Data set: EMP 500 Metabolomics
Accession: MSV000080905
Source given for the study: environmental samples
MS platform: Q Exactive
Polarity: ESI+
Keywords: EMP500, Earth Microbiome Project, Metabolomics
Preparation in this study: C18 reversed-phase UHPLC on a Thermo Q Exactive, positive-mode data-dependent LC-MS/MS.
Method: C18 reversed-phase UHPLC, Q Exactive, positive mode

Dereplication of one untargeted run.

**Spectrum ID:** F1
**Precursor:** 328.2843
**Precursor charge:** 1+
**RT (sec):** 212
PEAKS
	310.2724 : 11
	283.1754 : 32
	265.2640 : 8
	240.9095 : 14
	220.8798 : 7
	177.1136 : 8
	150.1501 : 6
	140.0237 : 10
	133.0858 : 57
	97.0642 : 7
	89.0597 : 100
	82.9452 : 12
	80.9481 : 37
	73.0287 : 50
Ion formula C19H38NO3+; adduct and structure open. (p = 0.99).
Peak assignments: 73.0287 C3H5O2+ | 97.0642 C6H9O+ | 310.2724 C19H36NO2+

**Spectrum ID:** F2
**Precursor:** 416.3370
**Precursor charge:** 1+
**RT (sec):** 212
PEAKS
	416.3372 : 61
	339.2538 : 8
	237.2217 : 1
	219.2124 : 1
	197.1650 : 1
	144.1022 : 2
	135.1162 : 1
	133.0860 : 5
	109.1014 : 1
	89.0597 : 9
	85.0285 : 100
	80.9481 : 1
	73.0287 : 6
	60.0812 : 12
Fragments are those of a acylcarnitine. Mass fits CAR 16:0;O, C23H45NO5, as [M+H]+.
Peak assignments: 60.0812 C3H10N+ | 73.0287 C3H5O2+ | 85.0285 C4H5O2+ | 339.2538 C20H35O4+ | 416.3372 C23H46NO5+ (precursor)

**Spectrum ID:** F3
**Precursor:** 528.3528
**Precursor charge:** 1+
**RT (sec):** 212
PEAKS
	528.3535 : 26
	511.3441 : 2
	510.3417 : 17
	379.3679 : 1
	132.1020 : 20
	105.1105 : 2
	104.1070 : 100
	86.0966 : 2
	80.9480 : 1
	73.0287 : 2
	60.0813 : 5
Ion C28H50NO8+; neutral C28H49NO8, RDBE 5; structure open.
Peak assignments: 60.0813 C3H10N+ | 104.1070 C5H14NO+ | 132.1020 C6H14NO2+ | 510.3417 C28H48NO7+ | 528.3535 C28H50NO8+ (precursor)

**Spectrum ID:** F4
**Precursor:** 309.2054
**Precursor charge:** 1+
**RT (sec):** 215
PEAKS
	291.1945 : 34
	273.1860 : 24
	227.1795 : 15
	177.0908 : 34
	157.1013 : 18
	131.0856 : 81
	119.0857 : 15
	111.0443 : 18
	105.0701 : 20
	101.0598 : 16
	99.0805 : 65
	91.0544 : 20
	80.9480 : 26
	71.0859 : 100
Ion formula C18H29O4+; adduct and structure open. (p = 0.98).
Peak assignments: 71.0859 C5H11+ | 91.0544 C7H7+ | 99.0805 C6H11O+ | 101.0598 C5H9O2+ | 105.0701 C8H9+ | 111.0443 C6H7O2+ | 119.0857 C9H11+ | 131.0856 C10H11+ | 157.1013 C12H13+ | 177.0908 C11H13O2+ | 227.1795 C17H23+ | 273.1860 C18H25O2+ | 291.1945 C18H27O3+

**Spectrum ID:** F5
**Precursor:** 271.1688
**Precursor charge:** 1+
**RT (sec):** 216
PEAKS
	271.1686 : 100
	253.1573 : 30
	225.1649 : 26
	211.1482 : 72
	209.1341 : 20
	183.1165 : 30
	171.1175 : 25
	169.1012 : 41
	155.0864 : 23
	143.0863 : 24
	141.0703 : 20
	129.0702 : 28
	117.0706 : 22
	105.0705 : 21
Ion formula C18H23O2+; adduct and structure open. (p = 1.00).
Peak assignments: 105.0705 C8H9+ | 117.0706 C9H9+ | 129.0702 C10H9+ | 141.0703 C11H9+ | 143.0863 C11H11+ | 155.0864 C12H11+ | 169.1012 C13H13+ | 171.1175 C13H15+ | 183.1165 C14H15+ | 211.1482 C16H19+ | 225.1649 C17H21+ | 271.1686 C18H23O2+ (precursor)

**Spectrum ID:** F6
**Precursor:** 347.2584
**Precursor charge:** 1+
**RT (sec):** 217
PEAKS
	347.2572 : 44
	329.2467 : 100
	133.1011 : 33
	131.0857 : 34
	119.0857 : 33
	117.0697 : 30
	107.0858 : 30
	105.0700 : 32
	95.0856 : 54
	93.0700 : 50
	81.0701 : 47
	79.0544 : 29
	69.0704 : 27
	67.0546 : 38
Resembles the [M+H-2H2O]+ spectrum of FA 18:2;O3 (m/z 293.2111); the precursor differs by +C4H6. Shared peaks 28, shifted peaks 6. Ion formula C22H35O3+. The scaffold is a hypothesis.
Peak assignments: 67.0546 C5H7+ | 69.0704 C5H9+ | 79.0544 C6H7+ | 81.0701 C6H9+ | 93.0700 C7H9+ | 95.0856 C7H11+ | 105.0700 C8H9+ | 107.0858 C8H11+ | 117.0697 C9H9+ | 119.0857 C9H11+ | 131.0857 C10H11+ | 133.1011 C10H13+ | 329.2467 C22H33O2+ | 347.2572 C22H35O3+ (precursor)

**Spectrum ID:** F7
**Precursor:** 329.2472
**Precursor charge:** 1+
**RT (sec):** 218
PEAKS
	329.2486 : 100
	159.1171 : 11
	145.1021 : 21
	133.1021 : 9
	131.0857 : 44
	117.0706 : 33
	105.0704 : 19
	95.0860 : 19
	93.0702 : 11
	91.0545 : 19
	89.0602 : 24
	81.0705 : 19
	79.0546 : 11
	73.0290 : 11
Ion formula C22H33O2+; adduct and structure open. (p = 1.00).
Peak assignments: 73.0290 C3H5O2+ | 79.0546 C6H7+ | 81.0705 C6H9+ | 91.0545 C7H7+ | 93.0702 C7H9+ | 95.0860 C7H11+ | 105.0704 C8H9+ | 117.0706 C9H9+ | 131.0857 C10H11+ | 133.1021 C10H13+ | 145.1021 C11H13+ | 159.1171 C12H15+ | 329.2486 C22H33O2+ (precursor)

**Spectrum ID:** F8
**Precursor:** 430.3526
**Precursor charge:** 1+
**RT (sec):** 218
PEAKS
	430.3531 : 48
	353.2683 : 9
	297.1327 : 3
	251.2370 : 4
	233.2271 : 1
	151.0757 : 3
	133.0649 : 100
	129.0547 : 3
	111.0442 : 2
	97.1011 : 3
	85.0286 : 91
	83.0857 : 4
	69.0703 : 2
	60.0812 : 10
Fragments are those of a acylcarnitine. Mass fits CAR 17:0;O, C24H47NO5, as [M+H]+. The places of the oxygens and of any double bond are not determined.
Peak assignments: 60.0812 C3H10N+ | 85.0286 C4H5O2+ | 133.0649 C9H9O+ | 353.2683 C21H37O4+ | 430.3531 C24H48NO5+ (precursor)

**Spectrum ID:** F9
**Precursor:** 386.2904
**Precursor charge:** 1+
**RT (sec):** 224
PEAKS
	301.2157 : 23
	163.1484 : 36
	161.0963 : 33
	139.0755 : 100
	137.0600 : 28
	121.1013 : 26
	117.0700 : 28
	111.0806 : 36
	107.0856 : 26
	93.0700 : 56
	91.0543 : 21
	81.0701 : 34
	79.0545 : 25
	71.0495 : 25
C21H40NO5+; most likely C21H36O5 as [M+NH4]+. No structure assigned. (p = 0.96).
Peak assignments: 71.0495 C4H7O+ | 79.0545 C6H7+ | 81.0701 C6H9+ | 91.0543 C7H7+ | 93.0700 C7H9+ | 107.0856 C8H11+ | 111.0806 C7H11O+ | 117.0700 C9H9+ | 121.1013 C9H13+ | 137.0600 C8H9O2+ | 139.0755 C8H11O2+ | 161.0963 C11H13O+ | 163.1484 C12H19+ | 301.2157 C20H29O2+

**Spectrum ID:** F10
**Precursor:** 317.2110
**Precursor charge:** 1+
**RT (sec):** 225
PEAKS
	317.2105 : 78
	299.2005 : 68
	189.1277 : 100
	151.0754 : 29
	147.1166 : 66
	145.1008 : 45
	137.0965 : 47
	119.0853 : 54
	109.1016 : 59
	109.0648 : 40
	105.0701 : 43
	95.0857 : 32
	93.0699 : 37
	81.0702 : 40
Ion formula C20H29O3+; adduct and structure open. (p = 1.00).
Peak assignments: 81.0702 C6H9+ | 93.0699 C7H9+ | 95.0857 C7H11+ | 105.0701 C8H9+ | 109.0648 C7H9O+ | 109.1016 C8H13+ | 119.0853 C9H11+ | 137.0965 C9H13O+ | 145.1008 C11H13+ | 147.1166 C11H15+ | 151.0754 C9H11O2+ | 189.1277 C13H17O+ | 299.2005 C20H27O2+ | 317.2105 C20H29O3+ (precursor)

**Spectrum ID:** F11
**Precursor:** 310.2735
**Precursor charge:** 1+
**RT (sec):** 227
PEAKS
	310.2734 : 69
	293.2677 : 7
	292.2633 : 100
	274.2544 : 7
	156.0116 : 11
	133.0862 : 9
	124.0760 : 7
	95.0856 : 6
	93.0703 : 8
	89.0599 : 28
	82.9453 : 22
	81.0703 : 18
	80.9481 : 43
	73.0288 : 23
Ion formula C19H36NO2+; adduct and structure open. (p = 0.98).
Peak assignments: 73.0288 C3H5O2+ | 81.0703 C6H9+ | 93.0703 C7H9+ | 95.0856 C7H11+ | 124.0760 C7H10NO+ | 274.2544 C19H32N+ | 292.2633 C19H34NO+ | 310.2734 C19H36NO2+ (precursor)

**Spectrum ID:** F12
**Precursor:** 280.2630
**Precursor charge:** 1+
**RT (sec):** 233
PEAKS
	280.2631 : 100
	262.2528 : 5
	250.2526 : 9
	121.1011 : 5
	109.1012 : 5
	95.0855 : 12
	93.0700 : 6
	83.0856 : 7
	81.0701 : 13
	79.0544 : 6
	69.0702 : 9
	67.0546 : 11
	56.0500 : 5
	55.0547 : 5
Ion formula C18H34NO+; adduct and structure open. (p = 0.99).
Peak assignments: 55.0547 C4H7+ | 56.0500 C3H6N+ | 67.0546 C5H7+ | 69.0702 C5H9+ | 79.0544 C6H7+ | 81.0701 C6H9+ | 83.0856 C6H11+ | 93.0700 C7H9+ | 95.0855 C7H11+ | 109.1012 C8H13+ | 121.1011 C9H13+ | 250.2526 C17H32N+ | 262.2528 C18H32N+ | 280.2631 C18H34NO+ (precursor)

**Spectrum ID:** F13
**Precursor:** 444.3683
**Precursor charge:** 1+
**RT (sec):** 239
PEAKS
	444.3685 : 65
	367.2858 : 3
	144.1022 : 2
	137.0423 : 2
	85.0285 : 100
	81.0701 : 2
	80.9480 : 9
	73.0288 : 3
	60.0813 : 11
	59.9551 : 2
Fragments are those of a acylcarnitine. Mass fits CAR 18:0;O, C25H49NO5, as [M+H]+. Only the carbons, unsaturation and extra oxygens of the chain are known.
Peak assignments: 60.0813 C3H10N+ | 85.0285 C4H5O2+ | 444.3685 C25H50NO5+ (precursor)

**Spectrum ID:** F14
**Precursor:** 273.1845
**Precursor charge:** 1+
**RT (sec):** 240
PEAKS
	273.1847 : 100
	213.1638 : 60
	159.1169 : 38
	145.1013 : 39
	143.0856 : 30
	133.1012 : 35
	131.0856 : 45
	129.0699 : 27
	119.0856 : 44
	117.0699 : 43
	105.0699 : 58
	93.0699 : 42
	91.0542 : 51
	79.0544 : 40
Ion formula C18H25O2+; adduct and structure open. (p = 1.00).
Peak assignments: 79.0544 C6H7+ | 91.0542 C7H7+ | 93.0699 C7H9+ | 105.0699 C8H9+ | 117.0699 C9H9+ | 119.0856 C9H11+ | 129.0699 C10H9+ | 131.0856 C10H11+ | 133.1012 C10H13+ | 143.0856 C11H11+ | 145.1013 C11H13+ | 159.1169 C12H15+ | 213.1638 C16H21+ | 273.1847 C18H25O2+ (precursor)

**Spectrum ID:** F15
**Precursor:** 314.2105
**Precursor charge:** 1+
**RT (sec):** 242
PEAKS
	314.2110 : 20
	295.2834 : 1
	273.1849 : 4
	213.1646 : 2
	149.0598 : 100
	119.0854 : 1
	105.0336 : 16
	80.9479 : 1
Best ion formula, uncertain: C20H28NO2+. (p = 0.51).
Peak assignments: 105.0336 C7H5O+ | 149.0598 C9H9O2+ | 314.2110 C20H28NO2+ (precursor)

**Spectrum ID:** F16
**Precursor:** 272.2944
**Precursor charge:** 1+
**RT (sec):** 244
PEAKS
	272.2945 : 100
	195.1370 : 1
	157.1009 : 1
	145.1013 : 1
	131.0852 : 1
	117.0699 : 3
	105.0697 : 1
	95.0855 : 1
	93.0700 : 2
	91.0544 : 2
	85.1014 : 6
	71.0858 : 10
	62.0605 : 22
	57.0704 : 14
C17H38NO+; most likely C17H37NO as [M+H]+. No structure assigned. (p = 0.92).
Structure candidates for C17H37NO [M+H]+, most likely first: CCCCCCCCCCCCCC(C)NCCO (in silico) (0.17) | not listed (0.83)
Peak assignments: 57.0704 C4H9+ | 62.0605 C2H8NO+ | 71.0858 C5H11+ | 85.1014 C6H13+ | 95.0855 C7H11+ | 272.2945 C17H38NO+ (precursor)

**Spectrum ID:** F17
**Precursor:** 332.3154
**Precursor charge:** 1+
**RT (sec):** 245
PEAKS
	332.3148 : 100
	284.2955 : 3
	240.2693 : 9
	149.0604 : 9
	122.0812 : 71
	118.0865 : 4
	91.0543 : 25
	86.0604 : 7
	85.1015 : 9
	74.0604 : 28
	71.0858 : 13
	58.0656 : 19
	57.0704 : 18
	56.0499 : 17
Ion formula C19H42NO3+; adduct and structure open. Likely class: Organonitrogen compounds. (p = 0.95).
Structure candidates for C19H42NO3 [M]+, most likely first: CCCCCCCCCCCCCCC[N+](O)(CCO)CCO (in silico) (0.15) | not listed (0.85)
Peak assignments: 56.0499 C3H6N+ | 57.0704 C4H9+ | 58.0656 C3H8N+ | 71.0858 C5H11+ | 74.0604 C3H8NO+ | 85.1015 C6H13+ | 86.0604 C4H8NO+ | 91.0543 C7H7+ | 118.0865 C5H12NO2+ | 122.0812 C4H12NO3+ | 240.2693 C16H34N+ | 284.2955 C18H38NO+ | 332.3148 C19H42NO3+ (precursor)

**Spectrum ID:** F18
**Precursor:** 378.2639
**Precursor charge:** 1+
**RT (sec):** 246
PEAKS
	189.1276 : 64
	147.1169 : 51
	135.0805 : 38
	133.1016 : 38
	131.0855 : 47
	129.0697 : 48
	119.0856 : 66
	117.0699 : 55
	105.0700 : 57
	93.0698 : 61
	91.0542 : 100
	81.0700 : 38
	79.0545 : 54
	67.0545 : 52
Ion formula C22H36NO4+; adduct and structure open. (p = 1.00).
Peak assignments: 67.0545 C5H7+ | 79.0545 C6H7+ | 81.0700 C6H9+ | 91.0542 C7H7+ | 93.0698 C7H9+ | 105.0700 C8H9+ | 117.0699 C9H9+ | 119.0856 C9H11+ | 129.0697 C10H9+ | 131.0855 C10H11+ | 133.1016 C10H13+ | 135.0805 C9H11O+ | 147.1169 C11H15+ | 189.1276 C13H17O+

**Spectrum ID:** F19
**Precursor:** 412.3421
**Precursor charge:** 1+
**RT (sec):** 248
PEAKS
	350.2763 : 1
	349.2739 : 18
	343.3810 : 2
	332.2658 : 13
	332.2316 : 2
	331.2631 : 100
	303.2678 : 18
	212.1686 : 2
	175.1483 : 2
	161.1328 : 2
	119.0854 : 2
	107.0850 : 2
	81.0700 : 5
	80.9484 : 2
C24H46NO4+; most likely C24H42O4 as [M+NH4]+. No structure assigned. (p = 0.97).
Peak assignments: 81.0700 C6H9+ | 303.2678 C21H35O+ | 331.2631 C22H35O2+ | 349.2739 C22H37O3+

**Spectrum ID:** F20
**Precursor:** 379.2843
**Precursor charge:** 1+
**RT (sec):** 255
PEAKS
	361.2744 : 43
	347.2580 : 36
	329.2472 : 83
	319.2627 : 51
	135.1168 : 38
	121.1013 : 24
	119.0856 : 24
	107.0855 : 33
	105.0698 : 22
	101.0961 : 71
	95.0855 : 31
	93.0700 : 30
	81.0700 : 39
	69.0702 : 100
Ion formula C23H39O4+; adduct and structure open. (p = 0.99).
Peak assignments: 69.0702 C5H9+ | 81.0700 C6H9+ | 93.0700 C7H9+ | 95.0855 C7H11+ | 101.0961 C6H13O+ | 105.0698 C8H9+ | 107.0855 C8H11+ | 119.0856 C9H11+ | 121.1013 C9H13+ | 135.1168 C10H15+ | 319.2627 C21H35O2+ | 329.2472 C22H33O2+ | 347.2580 C22H35O3+ | 361.2744 C23H37O3+
